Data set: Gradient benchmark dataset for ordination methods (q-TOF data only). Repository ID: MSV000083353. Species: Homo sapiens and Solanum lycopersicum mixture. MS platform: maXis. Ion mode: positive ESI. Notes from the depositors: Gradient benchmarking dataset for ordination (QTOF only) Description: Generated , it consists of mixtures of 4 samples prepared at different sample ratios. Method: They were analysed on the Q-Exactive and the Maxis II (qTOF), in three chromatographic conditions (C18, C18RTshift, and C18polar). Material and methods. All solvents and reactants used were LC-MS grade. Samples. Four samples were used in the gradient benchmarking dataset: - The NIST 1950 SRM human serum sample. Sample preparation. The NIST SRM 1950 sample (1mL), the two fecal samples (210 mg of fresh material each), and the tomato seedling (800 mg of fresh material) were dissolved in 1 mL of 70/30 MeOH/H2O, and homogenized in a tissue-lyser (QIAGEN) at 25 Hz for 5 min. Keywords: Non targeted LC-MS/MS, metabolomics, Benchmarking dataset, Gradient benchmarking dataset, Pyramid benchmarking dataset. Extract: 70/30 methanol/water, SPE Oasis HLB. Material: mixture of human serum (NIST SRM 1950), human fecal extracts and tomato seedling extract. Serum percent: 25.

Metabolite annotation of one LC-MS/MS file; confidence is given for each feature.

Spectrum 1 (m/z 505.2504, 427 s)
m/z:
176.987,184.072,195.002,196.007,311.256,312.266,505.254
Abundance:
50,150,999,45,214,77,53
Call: Ion C22H43NaO9P+, likely [M+Na]+ of C22H43O9P; structure open. Likely class: Glycerophospholipids.
Peaks: 505.254 C22H43NaO9P+ precursor | 195.002 C3H9NaO6P+ | 184.072 C9H12O4+•

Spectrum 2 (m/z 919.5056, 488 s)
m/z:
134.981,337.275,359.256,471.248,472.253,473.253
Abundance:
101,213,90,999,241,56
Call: The ion is C44H82NaO14P2+.
Peaks: 337.275 C21H37O3+ | 134.981 CH5NaO4P+

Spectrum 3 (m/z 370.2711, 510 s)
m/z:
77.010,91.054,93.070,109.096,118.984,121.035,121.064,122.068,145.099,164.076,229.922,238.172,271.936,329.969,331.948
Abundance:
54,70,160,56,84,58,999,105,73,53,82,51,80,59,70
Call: The ion is C24H36NO2+.
Peaks: 121.064 C8H9O+ | 93.070 C7H9+ | 91.054 C7H7+

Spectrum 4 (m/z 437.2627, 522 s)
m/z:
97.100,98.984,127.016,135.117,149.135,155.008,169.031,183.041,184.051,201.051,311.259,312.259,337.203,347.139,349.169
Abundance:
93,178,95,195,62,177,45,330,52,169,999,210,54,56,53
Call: Ion C21H42O7P+, likely [M+H]+ of C21H41O7P; structure open. Likely class: Glycerophospholipids.
Candidates for C21H41O7P [M+H]+, with the chance of each: CCCCCCC=CCCCCCCCC(=O)OCC(O)COP(=O)(O)OCC (in silico), p=0.19 | something else, p=0.81
Peaks: 311.259 C19H35O3+ (C2H7O4P lost) | 201.051 C5H14O6P+ | 183.041 C5H12O5P+ | 135.117 C10H15+ | 98.984 H4O4P+ | 97.100 C7H13+

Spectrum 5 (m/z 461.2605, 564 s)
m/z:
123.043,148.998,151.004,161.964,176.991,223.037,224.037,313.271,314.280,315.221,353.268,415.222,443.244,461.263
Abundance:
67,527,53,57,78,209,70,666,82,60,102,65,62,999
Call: Ion C21H43NaO7P+, likely [M+Na]+ of C21H43O7P; structure open. Likely class: Glycerophospholipids.
Candidates for C21H43O7P [M+Na]+, with the chance of each: CCCCCCCCCCCCCCCC(=O)OCC(O)COP(=O)(O)OCC, p=0.58 | something else, p=0.42
Peaks: 461.263 C21H43NaO7P+ precursor | 415.222 C19H37NaO6P+ (C2H6O lost) | 353.268 C21H37O4+ (H6NaO3P lost) | 313.271 C19H37O3+ (C2H6NaO4P lost) | 176.991 C3H7NaO5P+

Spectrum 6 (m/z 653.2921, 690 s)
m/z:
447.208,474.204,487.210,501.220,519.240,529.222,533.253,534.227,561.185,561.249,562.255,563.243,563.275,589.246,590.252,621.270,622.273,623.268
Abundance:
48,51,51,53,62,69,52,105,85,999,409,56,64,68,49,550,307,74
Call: Ion C37H41N4O7+, likely [M+H]+ of C37H40N4O7; structure open. Likely class: Tetrapyrroles and derivatives.
Peaks: 622.273 C36H38N4O6+• | 621.270 C36H37N4O6+ (CH4O lost) | 589.246 C35H33N4O5+ (C2H8O2 lost) | 561.249 C34H33N4O4+ (C3H8O3 lost) | 534.227 C34H32NO5+ (C3H9N3O2 lost) | 529.222 C32H33O7+ (C5H8N4 lost) | 519.240 C32H31N4O3+ (C5H10O4 lost)
